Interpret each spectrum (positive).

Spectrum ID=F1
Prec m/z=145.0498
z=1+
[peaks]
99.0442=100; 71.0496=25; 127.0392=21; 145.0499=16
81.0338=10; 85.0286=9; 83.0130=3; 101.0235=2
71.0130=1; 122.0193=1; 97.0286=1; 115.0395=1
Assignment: The ion is C6H9O4+. Eluted at 3.0 min.
Annotated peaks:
  71.0496 C4H7O+ (loss of C2H2O3)
  81.0338 C5H5O+ (loss of CH2O2 + H2O)
  85.0286 C4H5O2+ (loss of C2H4O2)
  99.0442 C5H7O2+ (loss of CH2O2)
  127.0392 C6H7O3+ (loss of H2O)
  145.0499 C6H9O4+ (precursor)

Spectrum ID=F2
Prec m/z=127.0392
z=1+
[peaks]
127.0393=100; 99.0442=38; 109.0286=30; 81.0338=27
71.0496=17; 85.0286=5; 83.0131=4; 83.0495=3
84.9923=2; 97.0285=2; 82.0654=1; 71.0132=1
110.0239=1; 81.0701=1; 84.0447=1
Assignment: The ion is C6H7O3+. Eluted at 3.0 min.
Annotated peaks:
  71.0496 C4H7O+ (loss of C2O2)
  81.0338 C5H5O+ (loss of CH2O2)
  83.0131 C4H3O2+ (loss of C2H4O)
  83.0495 C5H7O+ (loss of CO2)
  84.9923 C3HO3+ (loss of C3H6)
  85.0286 C4H5O2+ (loss of C2H2O)
  97.0285 C5H5O2+ (loss of CH2O)
  99.0442 C5H7O2+ (loss of CO)
  109.0286 C6H5O2+ (loss of H2O)
  127.0393 C6H7O3+ (precursor)

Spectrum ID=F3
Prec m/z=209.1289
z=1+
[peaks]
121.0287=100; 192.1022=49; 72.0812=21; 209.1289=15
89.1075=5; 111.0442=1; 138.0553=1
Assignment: The ion is C11H17N2O2+. Eluted at 3.0 min.
Annotated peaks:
  72.0812 C4H10N+
  89.1075 C4H13N2+
  121.0287 C7H5O2+ (loss of C4H12N2)
  192.1022 C11H14NO2+ (loss of NH3)
  209.1289 C11H17N2O2+ (precursor)

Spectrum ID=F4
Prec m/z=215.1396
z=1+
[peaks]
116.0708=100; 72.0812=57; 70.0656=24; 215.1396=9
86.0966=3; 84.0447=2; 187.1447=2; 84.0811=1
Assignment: Putatively Valylproline (C10H18N2O3, [M+H]+): CC(C)C(N)C(=O)N1CCCC1C(=O)O. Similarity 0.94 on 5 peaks. Eluted at 3.0 min.
Annotated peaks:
  70.0656 C4H8N+ pyrrolinium (proline/pyrrolidine immonium)
  72.0812 C4H10N+ valine immonium
  84.0447 C4H6NO+
  84.0811 C5H10N+
  86.0966 C5H12N+
  116.0708 C5H10NO2+ (piece *N1CCCC1C(=O)O)
  215.1396 C10H19N2O3+ (precursor)

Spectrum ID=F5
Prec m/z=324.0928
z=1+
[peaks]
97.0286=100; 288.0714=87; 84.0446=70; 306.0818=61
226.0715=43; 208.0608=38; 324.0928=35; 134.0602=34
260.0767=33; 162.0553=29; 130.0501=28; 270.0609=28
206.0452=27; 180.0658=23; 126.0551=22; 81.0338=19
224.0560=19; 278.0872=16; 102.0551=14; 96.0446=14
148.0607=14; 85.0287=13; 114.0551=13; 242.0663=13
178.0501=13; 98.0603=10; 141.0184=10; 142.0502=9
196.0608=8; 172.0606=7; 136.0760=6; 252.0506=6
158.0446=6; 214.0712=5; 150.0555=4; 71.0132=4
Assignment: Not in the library, but it fragments like a known compound (O=CC(NC(CCC(=O)O)C(=O)O)C(O)C(O)C(O)CO) offset by +13.9793 = +O -H2. (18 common, 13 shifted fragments) Ion C11H18NO10+, neutral C11H17NO10. The formula is firmer than the structure. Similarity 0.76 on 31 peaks. Eluted at 3.1 min.
Annotated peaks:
  84.0446 C4H6NO+
  85.0287 C4H5O2+
  97.0286 C5H5O2+
  102.0551 C4H8NO2+
  114.0551 C5H8NO2+
  126.0551 C6H8NO2+
  130.0501 C5H8NO3+
  136.0760 C8H10NO+
  141.0184 C6H5O4+
  142.0502 C6H8NO3+
  148.0607 C5H10NO4+
  150.0555 C8H8NO2+
  158.0446 C6H8NO4+
  172.0606 C7H10NO4+
  178.0501 C9H8NO3+
  180.0658 C9H10NO3+
  196.0608 C9H10NO4+
  206.0452 C10H8NO4+
  208.0608 C10H10NO4+
  214.0712 C9H12NO5+
  224.0560 C10H10NO5+
  226.0715 C10H12NO5+ (loss of CH6O5)
  242.0663 C10H12NO6+ (loss of CH6O4)
  252.0506 C11H10NO6+ (loss of H8O4)
  260.0767 C10H14NO7+ (loss of CH2O2 + H2O)
  270.0609 C11H12NO7+ (loss of 3 H2O)
  278.0872 C10H16NO8+ (loss of CH2O2)
  288.0714 C11H14NO8+ (loss of 2 H2O)
  306.0818 C11H16NO9+ (loss of H2O)
  324.0928 C11H18NO10+ (precursor)

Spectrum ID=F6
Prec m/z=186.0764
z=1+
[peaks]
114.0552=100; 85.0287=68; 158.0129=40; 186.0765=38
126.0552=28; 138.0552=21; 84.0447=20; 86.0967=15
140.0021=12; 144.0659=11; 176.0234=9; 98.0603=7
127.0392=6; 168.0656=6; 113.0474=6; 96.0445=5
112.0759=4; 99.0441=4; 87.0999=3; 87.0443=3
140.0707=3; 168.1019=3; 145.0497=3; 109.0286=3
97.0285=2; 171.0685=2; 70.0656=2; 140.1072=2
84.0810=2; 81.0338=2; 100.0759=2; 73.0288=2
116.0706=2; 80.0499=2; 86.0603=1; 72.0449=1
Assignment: The ion is C8H12NO4+. Eluted at 3.1 min.
Annotated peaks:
  84.0447 C4H6NO+
  85.0287 C4H5O2+
  86.0967 C5H12N+ (loss of C3O4)
  96.0445 C5H6NO+ (loss of C3H6O3)
  98.0603 C5H8NO+ (loss of C3H4O3)
  99.0441 C5H7O2+ (loss of C3H5NO2)
  112.0759 C6H10NO+ (loss of C2H2O3)
  114.0552 C5H8NO2+ (loss of C3H4O2)
  126.0552 C6H8NO2+ (loss of C2H4O2)
  127.0392 C6H7O3+ (loss of C2H5NO)
  138.0552 C7H8NO2+ (loss of CH4O2)
  144.0659 C6H10NO3+ (loss of C2H2O)
  168.0656 C8H10NO3+ (loss of H2O)
  186.0765 C8H12NO4+ (precursor)

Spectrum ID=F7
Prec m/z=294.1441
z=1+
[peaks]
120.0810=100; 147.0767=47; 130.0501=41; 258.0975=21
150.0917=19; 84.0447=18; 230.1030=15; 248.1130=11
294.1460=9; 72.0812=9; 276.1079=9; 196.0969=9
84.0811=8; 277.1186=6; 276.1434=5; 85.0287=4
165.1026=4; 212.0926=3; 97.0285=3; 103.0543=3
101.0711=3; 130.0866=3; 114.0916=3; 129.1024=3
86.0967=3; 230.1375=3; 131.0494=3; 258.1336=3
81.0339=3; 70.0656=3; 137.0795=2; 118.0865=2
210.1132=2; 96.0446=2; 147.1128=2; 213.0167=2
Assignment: Tentative: Phe-Gln (C14H19N3O4, [M+H]+), NC(=O)CCC(NC(=O)C(N)Cc1ccccc1)C(=O)O, or a close isomer. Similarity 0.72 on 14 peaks. Eluted at 3.1 min.
Annotated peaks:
  84.0447 C4H6NO+
  84.0811 C5H10N+
  86.0967 C5H12N+
  101.0711 C4H9N2O+
  120.0810 C8H10N+
  129.1024 C6H13N2O+
  130.0501 C5H8NO3+
  130.0866 C6H12NO2+
  131.0494 C9H7O+
  147.0767 C5H11N2O3+
  147.1128 C6H15N2O2+
  165.1026 C9H13N2O+
  277.1186 C14H17N2O4+ (loss of NH3)
  294.1460 C14H20N3O4+ (precursor)

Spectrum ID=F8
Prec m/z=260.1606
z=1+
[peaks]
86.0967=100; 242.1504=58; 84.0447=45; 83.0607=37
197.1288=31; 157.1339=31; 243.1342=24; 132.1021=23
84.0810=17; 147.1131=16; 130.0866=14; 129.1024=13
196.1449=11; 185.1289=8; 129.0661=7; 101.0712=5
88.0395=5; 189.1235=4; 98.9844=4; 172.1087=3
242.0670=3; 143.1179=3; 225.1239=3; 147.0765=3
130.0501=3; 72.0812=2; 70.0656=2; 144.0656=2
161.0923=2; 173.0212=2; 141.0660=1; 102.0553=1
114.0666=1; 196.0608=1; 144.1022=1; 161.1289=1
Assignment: Ion C11H22N3O4+, likely [M+H]+ of C11H21N3O4; structure open. Eluted at 3.1 min.
Annotated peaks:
  83.0607 C4H7N2+
  84.0447 C4H6NO+
  84.0810 C5H10N+
  86.0967 C5H12N+
  88.0395 C3H6NO2+
  101.0712 C4H9N2O+
  129.0661 C5H9N2O2+
  129.1024 C6H13N2O+
  130.0866 C6H12NO2+
  132.1021 C6H14NO2+
  147.1131 C6H15N2O2+
  157.1339 C8H17N2O+
  185.1289 C9H17N2O2+ (loss of C2H5NO2)
  196.1449 C10H18N3O+ (loss of CH2O2 + H2O)
  197.1288 C10H17N2O2+ (loss of CH5NO2)
  242.1504 C11H20N3O3+ (loss of H2O)
  243.1342 C11H19N2O4+ (loss of NH3)
Chance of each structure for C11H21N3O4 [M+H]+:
  10% Gln-Ile, CCC(C)C(NC(=O)C(N)CCC(N)=O)C(=O)O
  6% Gln-Leu, CC(C)CC(NC(=O)C(N)CCC(N)=O)C(=O)O
  84% something else

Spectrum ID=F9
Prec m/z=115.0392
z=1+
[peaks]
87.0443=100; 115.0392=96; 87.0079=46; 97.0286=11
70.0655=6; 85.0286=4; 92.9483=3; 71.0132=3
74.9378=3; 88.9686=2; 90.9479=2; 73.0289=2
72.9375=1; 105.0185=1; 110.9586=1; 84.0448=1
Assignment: The ion is C5H7O3+. Eluted at 3.1 min.
Annotated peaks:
  87.0079 C3H3O3+ (loss of C2H4)
  87.0443 C4H7O2+ (loss of CO)
  97.0286 C5H5O2+ (loss of H2O)
  115.0392 C5H7O3+ (precursor)

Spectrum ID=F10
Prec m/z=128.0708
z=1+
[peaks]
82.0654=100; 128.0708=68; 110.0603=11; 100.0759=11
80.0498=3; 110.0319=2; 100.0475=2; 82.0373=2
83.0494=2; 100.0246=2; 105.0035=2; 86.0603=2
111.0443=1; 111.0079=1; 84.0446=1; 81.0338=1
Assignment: The ion is C6H10NO2+. Eluted at 3.1 min.
Annotated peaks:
  82.0654 C5H8N+ (loss of CH2O2)
  100.0759 C5H10NO+ (loss of CO)
  110.0603 C6H8NO+ (loss of H2O)
  128.0708 C6H10NO2+ (precursor)

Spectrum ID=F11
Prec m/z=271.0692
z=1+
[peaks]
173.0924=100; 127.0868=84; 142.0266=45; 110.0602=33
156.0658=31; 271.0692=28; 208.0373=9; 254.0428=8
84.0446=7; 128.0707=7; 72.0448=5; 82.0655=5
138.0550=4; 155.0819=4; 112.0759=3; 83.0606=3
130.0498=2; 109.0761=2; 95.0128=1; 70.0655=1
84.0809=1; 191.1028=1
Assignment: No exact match. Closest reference: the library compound, O=C(O)CCC(NCCOP(=O)(O)O)C(=O)O ([M+H]+ 272.0530), shifted by -0.9840 (+HN -O). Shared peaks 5, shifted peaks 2. That gives C7H15N2O7P ([M+H]+). The link is tentative. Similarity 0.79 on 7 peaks. Eluted at 3.1 min.
Annotated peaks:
  82.0655 C5H8N+
  83.0606 C4H7N2+
  84.0446 C4H6NO+
  109.0761 C6H9N2+
  110.0602 C6H8NO+
  127.0868 C6H11N2O+
  128.0707 C6H10NO2+
  130.0498 C5H8NO3+
  173.0924 C7H13N2O3+ (loss of H3PO4)
  254.0428 C7H13NO7P+ (loss of NH3)
  271.0692 C7H16N2O7P+ (precursor)

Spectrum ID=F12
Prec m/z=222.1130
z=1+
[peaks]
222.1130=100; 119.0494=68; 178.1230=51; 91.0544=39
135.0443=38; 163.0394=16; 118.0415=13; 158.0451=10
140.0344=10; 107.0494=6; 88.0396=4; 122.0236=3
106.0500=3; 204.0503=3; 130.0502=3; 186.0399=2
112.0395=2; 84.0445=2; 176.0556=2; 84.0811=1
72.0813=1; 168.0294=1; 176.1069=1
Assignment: The ion is C12H16NO3+. Eluted at 3.1 min.
Annotated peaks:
  88.0396 C3H6NO2+
  91.0544 C7H7+
  106.0500 C3H8NO3+
  107.0494 C7H7O+
  118.0415 C8H6O+•
  119.0494 C8H7O+
  122.0236 C6H4NO2+
  135.0443 C8H7O2+ (loss of C4H9NO)
  140.0344 C6H6NO3+ (loss of C6H10)
  163.0394 C9H7O3+ (loss of C3H9N)
  178.1230 C11H16NO+ (loss of CO2)
  222.1130 C12H16NO3+ (precursor)

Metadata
Study organism: Solanum lycopersicum
Acquired on: Q Exactive
Extract: methanol-water (1:1)
Method: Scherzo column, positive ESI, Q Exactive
Study: Tomato Endophyte Positive Mode
